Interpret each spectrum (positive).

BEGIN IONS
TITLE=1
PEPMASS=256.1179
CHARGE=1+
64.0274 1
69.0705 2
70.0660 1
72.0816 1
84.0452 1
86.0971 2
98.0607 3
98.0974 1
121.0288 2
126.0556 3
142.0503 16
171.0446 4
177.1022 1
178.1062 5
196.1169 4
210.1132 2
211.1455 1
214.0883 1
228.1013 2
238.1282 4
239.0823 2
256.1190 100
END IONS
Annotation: Ion C12H18NO5+, likely [M+H]+ of C12H17NO5; structure open. (p = 0.91). Retention 8.0 min.
Peak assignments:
69.0705 C5H9+
70.0660 C4H8N+
72.0816 C4H10N+
84.0452 C4H6NO+
86.0971 C5H12N+
98.0607 C5H8NO+
98.0974 C6H12N+
121.0288 C7H5O2+
126.0556 C6H8NO2+
142.0503 C6H8NO3+
171.0446 C11H7O2+ loss of CH11NO3
210.1132 C11H16NO3+ loss of CH2O2
228.1013 C11H16O5+•
256.1190 C12H18NO5+ (precursor)

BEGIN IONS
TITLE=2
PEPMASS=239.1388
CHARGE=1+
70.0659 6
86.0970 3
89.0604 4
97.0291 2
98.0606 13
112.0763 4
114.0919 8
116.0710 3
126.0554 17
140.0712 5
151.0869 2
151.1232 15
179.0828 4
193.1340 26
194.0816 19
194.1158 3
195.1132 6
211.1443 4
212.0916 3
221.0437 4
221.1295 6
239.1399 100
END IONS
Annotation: Ion C12H19N2O3+, likely [M+H]+ of C12H18N2O3; structure open. (p = 0.71). Retention 7.8 min.
Peak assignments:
70.0659 C4H8N+
86.0970 C5H12N+
97.0291 C5H5O2+
98.0606 C5H8NO+
112.0763 C6H10NO+
114.0919 C6H12NO+
116.0710 C5H10NO2+
126.0554 C6H8NO2+
140.0712 C7H10NO2+ loss of C5H9NO
151.0869 C8H11N2O+ loss of C4H8O2
151.1232 C9H15N2+ loss of C3H4O3
179.0828 C9H11N2O2+ loss of C3H8O
193.1340 C11H17N2O+ loss of CH2O2
194.0816 C10H12NO3+ loss of C2H7N
195.1132 C10H15N2O2+ loss of C2H4O
211.1443 C11H19N2O2+ loss of CO
221.1295 C12H17N2O2+ loss of H2O
239.1399 C12H19N2O3+ (precursor)

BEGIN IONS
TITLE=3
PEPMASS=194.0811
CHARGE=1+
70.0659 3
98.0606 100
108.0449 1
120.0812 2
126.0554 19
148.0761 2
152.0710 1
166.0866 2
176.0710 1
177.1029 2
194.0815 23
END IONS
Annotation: Tentative composition C10H12NO3+. (p = 0.71). Retention 7.8 min.
Peak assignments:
98.0606 C5H8NO+ loss of C5H4O2
126.0554 C6H8NO2+ loss of C4H4O
194.0815 C10H12NO3+ (precursor)

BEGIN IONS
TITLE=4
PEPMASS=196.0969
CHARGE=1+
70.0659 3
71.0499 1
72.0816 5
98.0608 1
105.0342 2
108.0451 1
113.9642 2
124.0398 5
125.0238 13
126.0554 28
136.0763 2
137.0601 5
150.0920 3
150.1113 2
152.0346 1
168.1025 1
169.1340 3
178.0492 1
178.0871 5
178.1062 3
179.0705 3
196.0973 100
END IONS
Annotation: Composition C10H14NO3+; not identified further. (p = 1.00). Retention 8.0 min.
Peak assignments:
70.0659 C4H8N+
71.0499 C4H7O+
72.0816 C4H10N+
98.0608 C5H8NO+ loss of C5H6O2
105.0342 C7H5O+ loss of C3H9NO2
108.0451 C6H6NO+ loss of C4H8O2
124.0398 C6H6NO2+ loss of C4H8O
125.0238 C6H5O3+ loss of C4H9N
126.0554 C6H8NO2+ loss of C4H6O
136.0763 C8H10NO+ loss of C2H4O2
137.0601 C8H9O2+ loss of C2H5NO
150.0920 C9H12NO+ loss of CH2O2
168.1025 C9H14NO2+ loss of CO
178.0871 C10H12NO2+ loss of H2O
179.0705 C10H11O3+ loss of NH3
196.0973 C10H14NO3+ (precursor)

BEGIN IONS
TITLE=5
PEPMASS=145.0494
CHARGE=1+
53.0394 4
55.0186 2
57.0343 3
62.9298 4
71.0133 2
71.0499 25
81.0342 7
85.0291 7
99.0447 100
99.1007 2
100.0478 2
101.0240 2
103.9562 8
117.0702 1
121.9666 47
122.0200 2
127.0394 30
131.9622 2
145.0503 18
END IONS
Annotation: Composition C6H9O4+; not identified further. (p = 0.99). Retention 7.9 min.
Peak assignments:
71.0499 C4H7O+ loss of C2H2O3
81.0342 C5H5O+ loss of CH2O2 + H2O
85.0291 C4H5O2+ loss of C2H4O2
99.0447 C5H7O2+ loss of CH2O2
127.0394 C6H7O3+ loss of H2O
145.0503 C6H9O4+ (precursor)

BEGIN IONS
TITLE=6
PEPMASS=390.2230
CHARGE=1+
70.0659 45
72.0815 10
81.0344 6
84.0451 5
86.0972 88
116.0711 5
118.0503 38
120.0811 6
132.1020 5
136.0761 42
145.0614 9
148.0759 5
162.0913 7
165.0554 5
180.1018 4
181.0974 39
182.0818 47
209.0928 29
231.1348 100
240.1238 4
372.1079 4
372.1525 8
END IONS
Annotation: Ion C17H32N3O7+, likely [M+H]+ of C17H31N3O7; structure open. (p = 1.00). Retention 7.9 min.
Peak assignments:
70.0659 C4H8N+
72.0815 C4H10N+
81.0344 C5H5O+
84.0451 C4H6NO+
86.0972 C5H12N+
116.0711 C5H10NO2+
118.0503 C4H8NO3+
120.0811 C8H10N+
132.1020 C6H14NO2+
136.0761 C8H10NO+
145.0614 C5H9N2O3+
148.0759 C9H10NO+
162.0913 C10H12NO+
165.0554 C9H9O3+
180.1018 C10H14NO2+
181.0974 C9H13N2O2+
182.0818 C9H12NO3+
209.0928 C10H13N2O3+
231.1348 C10H19N2O4+
240.1238 C12H18NO4+

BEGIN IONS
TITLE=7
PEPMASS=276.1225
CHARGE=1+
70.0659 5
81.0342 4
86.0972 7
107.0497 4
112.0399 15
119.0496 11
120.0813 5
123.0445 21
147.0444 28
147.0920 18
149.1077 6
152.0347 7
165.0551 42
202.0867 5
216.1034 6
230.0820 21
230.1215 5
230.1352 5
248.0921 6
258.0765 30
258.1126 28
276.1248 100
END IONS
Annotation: Composition C15H18NO4+; not identified further. (p = 1.00). Retention 7.9 min.
Chance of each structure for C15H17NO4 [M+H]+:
0.16 2-(hex-5-ynoylamino)-3-(4-hydroxyphenyl)propanoic acid, C#CCCCC(=O)NC(Cc1ccc(O)cc1)C(=O)O
0.84 other
Peak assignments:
70.0659 C4H8N+
81.0342 C5H5O+
86.0972 C5H12N+
107.0497 C7H7O+
112.0399 C5H6NO2+
119.0496 C8H7O+
120.0813 C8H10N+
123.0445 C7H7O2+
147.0444 C9H7O2+
152.0347 C7H6NO3+
165.0551 C9H9O3+
202.0867 C12H12NO2+ loss of C3H6O2
216.1034 C13H14NO2+ loss of C2H4O2
230.0820 C13H12NO3+ loss of C2H6O
248.0921 C13H14NO4+ loss of C2H4
276.1248 C15H18NO4+ (precursor)

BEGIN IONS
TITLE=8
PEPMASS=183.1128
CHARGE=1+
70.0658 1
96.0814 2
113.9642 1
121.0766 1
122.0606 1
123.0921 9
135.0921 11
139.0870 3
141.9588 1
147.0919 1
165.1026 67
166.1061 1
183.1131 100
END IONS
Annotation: Composition C9H15N2O2+; not identified further. (p = 0.99). Retention 8.0 min.
Peak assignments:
123.0921 C7H11N2+ loss of C2H4O2
135.0921 C8H11N2+ loss of CH4O2
139.0870 C7H11N2O+ loss of C2H4O
165.1026 C9H13N2O+ loss of H2O
183.1131 C9H15N2O2+ (precursor)

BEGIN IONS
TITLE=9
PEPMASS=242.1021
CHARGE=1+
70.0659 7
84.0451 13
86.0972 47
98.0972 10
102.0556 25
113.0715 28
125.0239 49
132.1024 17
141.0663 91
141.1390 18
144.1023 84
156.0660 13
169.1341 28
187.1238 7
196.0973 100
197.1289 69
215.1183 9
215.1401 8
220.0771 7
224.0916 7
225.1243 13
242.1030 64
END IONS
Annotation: Ion C11H16NO5+, likely [M+H]+ of C11H15NO5; structure open. Likely class: Carboxylic acids and derivatives. (p = 0.99). Retention 8.0 min.
Peak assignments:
70.0659 C4H8N+
84.0451 C4H6NO+
86.0972 C5H12N+
98.0972 C6H12N+
102.0556 C4H8NO2+
125.0239 C6H5O3+
144.1023 C7H14NO2+ loss of C4H2O3
156.0660 C7H10NO3+ loss of C4H6O2
196.0973 C10H14NO3+ loss of CH2O2
242.1030 C11H16NO5+ (precursor)

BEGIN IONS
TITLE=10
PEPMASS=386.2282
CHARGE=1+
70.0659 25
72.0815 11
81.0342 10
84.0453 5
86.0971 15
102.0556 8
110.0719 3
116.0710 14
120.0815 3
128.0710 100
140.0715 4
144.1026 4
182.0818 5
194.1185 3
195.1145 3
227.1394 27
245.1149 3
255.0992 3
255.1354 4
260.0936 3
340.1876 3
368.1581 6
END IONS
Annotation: Composition C18H32N3O6+; not identified further. (p = 0.97). Retention 7.8 min.
Peak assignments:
70.0659 C4H8N+
72.0815 C4H10N+
81.0342 C5H5O+
84.0453 C4H6NO+
86.0971 C5H12N+
102.0556 C4H8NO2+
116.0710 C5H10NO2+
128.0710 C6H10NO2+
182.0818 C9H12NO3+
227.1394 C11H19N2O3+
255.1354 C12H19N2O4+

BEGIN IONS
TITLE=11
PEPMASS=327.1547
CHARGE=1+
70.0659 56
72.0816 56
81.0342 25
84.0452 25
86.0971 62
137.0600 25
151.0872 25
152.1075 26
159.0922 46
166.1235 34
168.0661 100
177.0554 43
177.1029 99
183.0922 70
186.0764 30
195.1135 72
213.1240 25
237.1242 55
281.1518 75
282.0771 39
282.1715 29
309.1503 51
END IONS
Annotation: Ion C15H23N2O6+, likely [M+H]+ of C15H22N2O6; structure open. (p = 0.71). Retention 7.9 min.
Peak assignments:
70.0659 C4H8N+
72.0816 C4H10N+
81.0342 C5H5O+
84.0452 C4H6NO+
86.0971 C5H12N+
137.0600 C8H9O2+
151.0872 C8H11N2O+
152.1075 C9H14NO+
159.0922 C10H11N2+
166.1235 C10H16NO+
168.0661 C8H10NO3+
177.0554 C10H9O3+
177.1029 C10H13N2O+
183.0922 C12H11N2+
186.0764 C8H12NO4+
195.1135 C10H15N2O2+
213.1240 C10H17N2O3+
237.1242 C12H17N2O3+ loss of C3H6O3
281.1518 C14H21N2O4+ loss of CH2O2

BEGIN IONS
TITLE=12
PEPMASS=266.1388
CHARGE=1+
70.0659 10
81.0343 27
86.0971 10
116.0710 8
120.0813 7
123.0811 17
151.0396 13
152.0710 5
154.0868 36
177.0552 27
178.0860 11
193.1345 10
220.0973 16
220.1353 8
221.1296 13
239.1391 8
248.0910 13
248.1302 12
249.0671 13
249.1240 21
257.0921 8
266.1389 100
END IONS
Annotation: Composition C14H20NO4+; not identified further. (p = 0.99). Retention 8.0 min.
Peak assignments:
70.0659 C4H8N+
81.0343 C5H5O+
86.0971 C5H12N+
116.0710 C5H10NO2+
120.0813 C8H10N+
123.0811 C8H11O+
151.0396 C8H7O3+
152.0710 C8H10NO2+
154.0868 C8H12NO2+
177.0552 C10H9O3+ loss of C4H11NO
220.0973 C12H14NO3+ loss of C2H6O
248.1302 C14H18NO3+ loss of H2O
266.1389 C14H20NO4+ (precursor)

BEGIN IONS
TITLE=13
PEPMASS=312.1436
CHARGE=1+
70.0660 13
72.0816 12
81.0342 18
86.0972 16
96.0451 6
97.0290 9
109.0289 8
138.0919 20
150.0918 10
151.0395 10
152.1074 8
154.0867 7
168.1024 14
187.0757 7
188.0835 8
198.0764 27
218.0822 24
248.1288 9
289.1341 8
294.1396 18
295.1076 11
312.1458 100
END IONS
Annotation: Ion C15H22NO6+, likely [M+H]+ of C15H21NO6; structure open. (p = 0.78). Retention 7.9 min.
Peak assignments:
70.0660 C4H8N+
72.0816 C4H10N+
81.0342 C5H5O+
86.0972 C5H12N+
96.0451 C5H6NO+
97.0290 C5H5O2+
109.0289 C6H5O2+
138.0919 C8H12NO+
150.0918 C9H12NO+
151.0395 C8H7O3+
152.1074 C9H14NO+
154.0867 C8H12NO2+
168.1024 C9H14NO2+
187.0757 C12H11O2+
188.0835 C12H12O2+•
198.0764 C9H12NO4+
218.0822 C12H12NO3+ loss of C3H10O3
248.1288 C14H18NO3+ loss of CH2O2 + H2O
312.1458 C15H22NO6+ (precursor)

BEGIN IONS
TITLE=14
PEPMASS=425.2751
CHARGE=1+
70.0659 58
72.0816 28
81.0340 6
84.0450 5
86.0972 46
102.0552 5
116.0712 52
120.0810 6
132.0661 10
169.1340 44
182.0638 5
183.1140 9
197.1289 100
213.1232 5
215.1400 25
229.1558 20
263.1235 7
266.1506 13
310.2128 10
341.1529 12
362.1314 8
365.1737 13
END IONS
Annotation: Ion C21H37N4O5+, likely [M+H]+ of C21H36N4O5; structure open. (p = 0.97). Retention 8.0 min.
Peak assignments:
70.0659 C4H8N+
72.0816 C4H10N+
81.0340 C5H5O+
84.0450 C4H6NO+
86.0972 C5H12N+
102.0552 C4H8NO2+
116.0712 C5H10NO2+
120.0810 C8H10N+
132.0661 C5H10NO3+
169.1340 C9H17N2O+
183.1140 C9H15N2O2+
197.1289 C10H17N2O2+
215.1400 C10H19N2O3+
229.1558 C11H21N2O3+
266.1506 C13H20N3O3+

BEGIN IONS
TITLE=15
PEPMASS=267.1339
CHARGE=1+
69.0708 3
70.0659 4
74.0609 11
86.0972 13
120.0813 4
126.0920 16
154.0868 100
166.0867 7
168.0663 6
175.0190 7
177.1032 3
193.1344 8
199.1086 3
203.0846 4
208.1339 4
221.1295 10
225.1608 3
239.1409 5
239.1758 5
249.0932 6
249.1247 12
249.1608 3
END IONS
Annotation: Composition C13H19N2O4+; not identified further. Likely class: Carboxylic acids and derivatives. (p = 1.00). Retention 8.0 min.
Peak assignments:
74.0609 C3H8NO+
86.0972 C5H12N+
120.0813 C8H10N+
126.0920 C7H12NO+
154.0868 C8H12NO2+
166.0867 C9H12NO2+
168.0663 C8H10NO3+ loss of C5H9NO
193.1344 C11H17N2O+ loss of C2H2O3
208.1339 C12H18NO2+ loss of CHNO2
221.1295 C12H17N2O2+ loss of CH2O2
239.1409 C12H19N2O3+ loss of CO
249.1247 C13H17N2O3+ loss of H2O

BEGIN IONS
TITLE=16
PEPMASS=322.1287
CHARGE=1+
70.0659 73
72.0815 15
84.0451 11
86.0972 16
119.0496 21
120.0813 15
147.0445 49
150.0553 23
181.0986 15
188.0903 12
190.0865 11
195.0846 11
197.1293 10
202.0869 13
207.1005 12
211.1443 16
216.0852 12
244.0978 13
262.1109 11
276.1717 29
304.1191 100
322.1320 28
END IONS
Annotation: Ion C16H20NO6+, likely [M+H]+ of C16H19NO6; structure open. (p = 0.84). Retention 7.9 min.
Peak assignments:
70.0659 C4H8N+
72.0815 C4H10N+
84.0451 C4H6NO+
86.0972 C5H12N+
119.0496 C8H7O+
120.0813 C8H10N+
147.0445 C9H7O2+
150.0553 C8H8NO2+
190.0865 C11H12NO2+
202.0869 C12H12NO2+
244.0978 C14H14NO3+ loss of C2H6O3
304.1191 C16H18NO5+ loss of H2O
322.1320 C16H20NO6+ (precursor)

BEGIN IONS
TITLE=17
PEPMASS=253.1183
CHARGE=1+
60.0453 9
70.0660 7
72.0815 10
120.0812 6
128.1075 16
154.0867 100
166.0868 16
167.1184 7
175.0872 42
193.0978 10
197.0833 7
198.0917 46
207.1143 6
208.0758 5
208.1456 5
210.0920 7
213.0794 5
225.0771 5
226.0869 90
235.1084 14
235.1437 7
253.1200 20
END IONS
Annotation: Ion C12H17N2O4+, likely [M+H]+ of C12H16N2O4; structure open. (p = 0.98). Retention 8.0 min.
Peak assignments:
60.0453 C2H6NO+
70.0660 C4H8N+
72.0815 C4H10N+
120.0812 C8H10N+
128.1075 C7H14NO+
154.0867 C8H12NO2+ loss of C4H5NO2
166.0868 C9H12NO2+ loss of C3H5NO2
167.1184 C9H15N2O+ loss of C3H2O3
175.0872 C10H11N2O+ loss of C2H6O3
193.0978 C10H13N2O2+ loss of C2H4O2
207.1143 C11H15N2O2+ loss of CH2O2
235.1084 C12H15N2O3+ loss of H2O
253.1200 C12H17N2O4+ (precursor)

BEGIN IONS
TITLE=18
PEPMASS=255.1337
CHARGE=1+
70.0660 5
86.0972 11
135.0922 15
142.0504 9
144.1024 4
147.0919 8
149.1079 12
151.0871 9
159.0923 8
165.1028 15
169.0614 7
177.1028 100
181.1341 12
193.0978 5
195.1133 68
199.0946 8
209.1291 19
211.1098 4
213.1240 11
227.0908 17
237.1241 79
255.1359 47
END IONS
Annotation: Composition C12H19N2O4+; not identified further. (p = 1.00). Retention 8.0 min.
Peak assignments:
70.0660 C4H8N+
86.0972 C5H12N+
135.0922 C8H11N2+
142.0504 C6H8NO3+
144.1024 C7H14NO2+
147.0919 C9H11N2+
149.1079 C9H13N2+
151.0871 C8H11N2O+
159.0923 C10H11N2+ loss of C2H8O4
165.1028 C9H13N2O+ loss of C3H6O3
169.0614 C7H9N2O3+ loss of C5H10O
177.1028 C10H13N2O+ loss of C2H6O3
181.1341 C10H17N2O+ loss of C2H2O3
193.0978 C10H13N2O2+ loss of C2H6O2
195.1133 C10H15N2O2+ loss of C2H4O2
209.1291 C11H17N2O2+ loss of CH2O2
213.1240 C10H17N2O3+ loss of C2H2O
237.1241 C12H17N2O3+ loss of H2O
255.1359 C12H19N2O4+ (precursor)

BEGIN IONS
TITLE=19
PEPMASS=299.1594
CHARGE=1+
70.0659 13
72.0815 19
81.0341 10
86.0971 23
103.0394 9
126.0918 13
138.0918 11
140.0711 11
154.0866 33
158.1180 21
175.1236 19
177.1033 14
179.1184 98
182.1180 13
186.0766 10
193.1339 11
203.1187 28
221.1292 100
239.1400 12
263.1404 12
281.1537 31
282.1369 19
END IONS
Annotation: Composition C14H23N2O5+; not identified further. (p = 0.99). Retention 7.9 min.
Peak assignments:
70.0659 C4H8N+
72.0815 C4H10N+
81.0341 C5H5O+
86.0971 C5H12N+
103.0394 C4H7O3+
126.0918 C7H12NO+
138.0918 C8H12NO+
140.0711 C7H10NO2+
154.0866 C8H12NO2+
158.1180 C8H16NO2+
175.1236 C11H15N2+
177.1033 C10H13N2O+
179.1184 C10H15N2O+
182.1180 C10H16NO2+
186.0766 C8H12NO4+
193.1339 C11H17N2O+
203.1187 C12H15N2O+ loss of C2H8O4
221.1292 C12H17N2O2+ loss of C2H6O3
239.1400 C12H19N2O3+ loss of C2H4O2
263.1404 C14H19N2O3+ loss of 2 H2O

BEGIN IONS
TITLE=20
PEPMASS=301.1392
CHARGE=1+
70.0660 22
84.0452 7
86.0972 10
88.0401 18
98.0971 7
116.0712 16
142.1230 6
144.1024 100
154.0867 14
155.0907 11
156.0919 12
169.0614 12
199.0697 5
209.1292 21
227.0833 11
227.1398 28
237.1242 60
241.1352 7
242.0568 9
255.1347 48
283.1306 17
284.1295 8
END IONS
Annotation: Ion C13H21N2O6+, likely [M+H]+ of C13H20N2O6; structure open. Likely class: Carboxylic acids and derivatives. (p = 0.93). Retention 8.0 min.
Peak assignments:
70.0660 C4H8N+
84.0452 C4H6NO+
86.0972 C5H12N+
88.0401 C3H6NO2+
98.0971 C6H12N+
116.0712 C5H10NO2+
142.1230 C8H16NO+
144.1024 C7H14NO2+
154.0867 C8H12NO2+
169.0614 C7H9N2O3+
209.1292 C11H17N2O2+ loss of C2H4O4
227.1398 C11H19N2O3+ loss of C2H2O3
237.1242 C12H17N2O3+ loss of CH2O2 + H2O
255.1347 C12H19N2O4+ loss of CH2O2
283.1306 C13H19N2O5+ loss of H2O

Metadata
Source given for the study: cereal vinegar sediment (food)
Mass spectrometer: Q Exactive HF-X
Preparation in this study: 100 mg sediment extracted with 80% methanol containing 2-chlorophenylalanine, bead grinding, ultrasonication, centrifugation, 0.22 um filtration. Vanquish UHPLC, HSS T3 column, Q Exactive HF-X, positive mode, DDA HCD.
Material: cereal vinegar sediment
Extract: 80% methanol
Method: positive mode, HSS T3, Q Exactive HF-X
Dataset: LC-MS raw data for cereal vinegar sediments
Tags: cereal vinegar sediment, LC-MS
MassIVE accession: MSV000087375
